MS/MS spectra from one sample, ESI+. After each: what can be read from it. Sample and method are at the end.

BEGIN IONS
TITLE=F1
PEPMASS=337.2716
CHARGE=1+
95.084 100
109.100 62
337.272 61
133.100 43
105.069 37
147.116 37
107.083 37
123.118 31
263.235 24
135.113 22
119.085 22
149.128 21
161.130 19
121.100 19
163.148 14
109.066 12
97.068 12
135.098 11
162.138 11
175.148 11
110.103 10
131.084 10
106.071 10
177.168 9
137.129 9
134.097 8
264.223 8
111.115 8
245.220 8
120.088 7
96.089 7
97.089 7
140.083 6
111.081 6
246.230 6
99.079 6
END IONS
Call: Composition C21H37O3+; not identified further. Observed at 413 s.
Peaks:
- 337.272 = C21H37O3+ precursor
- 263.235 = C18H31O+ (C3H6O2 lost)
- 175.148 = C13H19+
- 163.148 = C12H19+
- 162.138 = C12H18+•
- 147.116 = C11H15+
- 133.100 = C10H13+
- 131.084 = C10H11+
- 121.100 = C9H13+
- 119.085 = C9H11+
- 111.115 = C8H15+
- 109.100 = C8H13+
- 105.069 = C8H9+
- 99.079 = C6H11O+
- 95.084 = C7H11+

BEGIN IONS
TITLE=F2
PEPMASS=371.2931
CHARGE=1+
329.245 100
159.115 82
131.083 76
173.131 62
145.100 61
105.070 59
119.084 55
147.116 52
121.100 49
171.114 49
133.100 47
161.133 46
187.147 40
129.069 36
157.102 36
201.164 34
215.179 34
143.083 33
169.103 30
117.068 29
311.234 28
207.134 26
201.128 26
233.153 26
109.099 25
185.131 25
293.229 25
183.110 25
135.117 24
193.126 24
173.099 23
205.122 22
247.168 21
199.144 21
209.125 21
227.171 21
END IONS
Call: Composition C25H39O2+; not identified further. Observed at 492 s.
Peaks:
- 329.245 = C22H33O2+ (C3H6 lost)
- 311.234 = C22H31O+ (C3H8O lost)
- 247.168 = C16H23O2+
- 233.153 = C15H21O2+
- 215.179 = C16H23+
- 205.122 = C13H17O2+
- 201.164 = C15H21+
- 201.128 = C14H17O+
- 187.147 = C14H19+
- 185.131 = C14H17+
- 173.131 = C13H17+
- 159.115 = C12H15+
- 147.116 = C11H15+
- 145.100 = C11H13+
- 135.117 = C10H15+
- 133.100 = C10H13+
- 129.069 = C10H9+
- 121.100 = C9H13+
- 119.084 = C9H11+
- 105.070 = C8H9+

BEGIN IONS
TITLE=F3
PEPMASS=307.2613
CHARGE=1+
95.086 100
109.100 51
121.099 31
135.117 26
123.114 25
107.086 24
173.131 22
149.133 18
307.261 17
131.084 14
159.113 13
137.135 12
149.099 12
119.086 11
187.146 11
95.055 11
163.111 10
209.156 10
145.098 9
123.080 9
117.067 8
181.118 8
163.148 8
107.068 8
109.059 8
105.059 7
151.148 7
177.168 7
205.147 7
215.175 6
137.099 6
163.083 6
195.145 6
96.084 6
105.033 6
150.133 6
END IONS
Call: Composition C20H35O2+; not identified further. Observed at 444 s.
Peaks:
- 307.261 = C20H35O2+ precursor
- 163.148 = C12H19+
- 163.111 = C11H15O+
- 151.148 = C11H19+
- 135.117 = C10H15+
- 131.084 = C10H11+
- 123.080 = C8H11O+
- 119.086 = C9H11+
- 109.100 = C8H13+
- 107.086 = C8H11+
- 105.033 = C7H5O+
- 95.086 = C7H11+

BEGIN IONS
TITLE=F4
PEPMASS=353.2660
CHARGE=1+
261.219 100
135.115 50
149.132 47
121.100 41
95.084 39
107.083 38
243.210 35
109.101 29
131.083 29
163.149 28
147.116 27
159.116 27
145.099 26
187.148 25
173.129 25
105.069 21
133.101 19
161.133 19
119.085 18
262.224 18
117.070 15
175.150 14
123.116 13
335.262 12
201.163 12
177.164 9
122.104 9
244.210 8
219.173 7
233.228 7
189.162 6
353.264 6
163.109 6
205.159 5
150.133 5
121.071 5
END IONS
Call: Ion C21H37O4+, likely [M+H]+ of C21H36O4; structure open. Likely class: Fatty Acyls. Observed at 392 s.
Peaks:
- 353.264 = C21H37O4+ precursor
- 261.219 = C18H29O+ (C3H8O3 lost)
- 243.210 = C18H27+
- 219.173 = C15H23O+
- 205.159 = C14H21O+
- 189.162 = C14H21+
- 187.148 = C14H19+
- 177.164 = C13H21+
- 159.116 = C12H15+
- 149.132 = C11H17+
- 147.116 = C11H15+
- 145.099 = C11H13+
- 135.115 = C10H15+
- 133.101 = C10H13+
- 123.116 = C9H15+
- 121.100 = C9H13+
- 119.085 = C9H11+
- 117.070 = C9H9+
- 109.101 = C8H13+
- 105.069 = C8H9+

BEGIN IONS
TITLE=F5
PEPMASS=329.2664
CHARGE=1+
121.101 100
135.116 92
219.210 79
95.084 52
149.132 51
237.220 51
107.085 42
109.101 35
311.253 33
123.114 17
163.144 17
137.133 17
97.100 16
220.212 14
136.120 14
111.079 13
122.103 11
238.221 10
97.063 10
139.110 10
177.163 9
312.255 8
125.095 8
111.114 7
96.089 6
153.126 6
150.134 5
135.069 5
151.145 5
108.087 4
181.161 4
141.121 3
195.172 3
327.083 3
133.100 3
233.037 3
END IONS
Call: Ion C19H37O4+, likely [M+H]+ of C19H36O4; structure open. Likely class: Glycerolipids. Observed at 400 s.
Peaks:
- 237.220 = C16H29O+ (C3H8O3 lost)
- 219.210 = C16H27+
- 177.163 = C13H21+
- 153.126 = C10H17O+
- 149.132 = C11H17+
- 139.110 = C9H15O+
- 135.116 = C10H15+
- 125.095 = C8H13O+
- 121.101 = C9H13+
- 111.079 = C7H11O+
- 109.101 = C8H13+
- 107.085 = C8H11+
- 97.100 = C7H13+
- 95.084 = C7H11+

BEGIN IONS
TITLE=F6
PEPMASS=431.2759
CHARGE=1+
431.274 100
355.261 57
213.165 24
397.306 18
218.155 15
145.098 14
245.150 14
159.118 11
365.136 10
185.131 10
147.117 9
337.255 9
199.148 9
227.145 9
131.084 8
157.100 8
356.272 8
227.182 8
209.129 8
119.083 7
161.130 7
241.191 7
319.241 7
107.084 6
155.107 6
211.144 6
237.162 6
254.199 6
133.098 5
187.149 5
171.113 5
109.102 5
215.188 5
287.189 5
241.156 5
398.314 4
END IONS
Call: Composition C24H40NaO5+; not identified further. Observed at 369 s.
Peaks:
- 431.274 = C24H40NaO5+ precursor
- 245.150 = C14H22NaO2+
- 241.156 = C15H22NaO+
- 237.162 = C18H21+
- 199.148 = C15H19+
- 185.131 = C14H17+
- 157.100 = C12H13+
- 147.117 = C11H15+
- 131.084 = C10H11+

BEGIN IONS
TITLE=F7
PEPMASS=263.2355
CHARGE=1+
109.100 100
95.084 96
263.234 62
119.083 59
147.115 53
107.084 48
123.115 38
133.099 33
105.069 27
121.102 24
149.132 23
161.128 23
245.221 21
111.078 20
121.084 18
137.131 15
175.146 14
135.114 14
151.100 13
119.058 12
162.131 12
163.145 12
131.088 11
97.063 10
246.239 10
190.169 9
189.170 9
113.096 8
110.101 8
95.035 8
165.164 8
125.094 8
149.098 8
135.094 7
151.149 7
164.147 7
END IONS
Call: Composition C18H31O+; not identified further. Observed at 412 s.
Peaks:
- 263.234 = C18H31O+ precursor
- 175.146 = C13H19+ (C5H12O lost)
- 165.164 = C12H21+ (C6H10O lost)
- 149.132 = C11H17+
- 137.131 = C10H17+
- 123.115 = C9H15+
- 121.102 = C9H13+
- 113.096 = C7H13O+
- 109.100 = C8H13+
- 107.084 = C8H11+
- 105.069 = C8H9+
- 95.084 = C7H11+

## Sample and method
Source given for the study: animalia
MS platform: maXis
Preparation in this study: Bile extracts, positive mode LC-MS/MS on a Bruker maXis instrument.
Method: positive mode LC-MS/MS, maXis
Material: gallbladder
Data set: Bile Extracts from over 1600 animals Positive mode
Keywords: Bile Acids, Animals, Bile Salts
MassIVE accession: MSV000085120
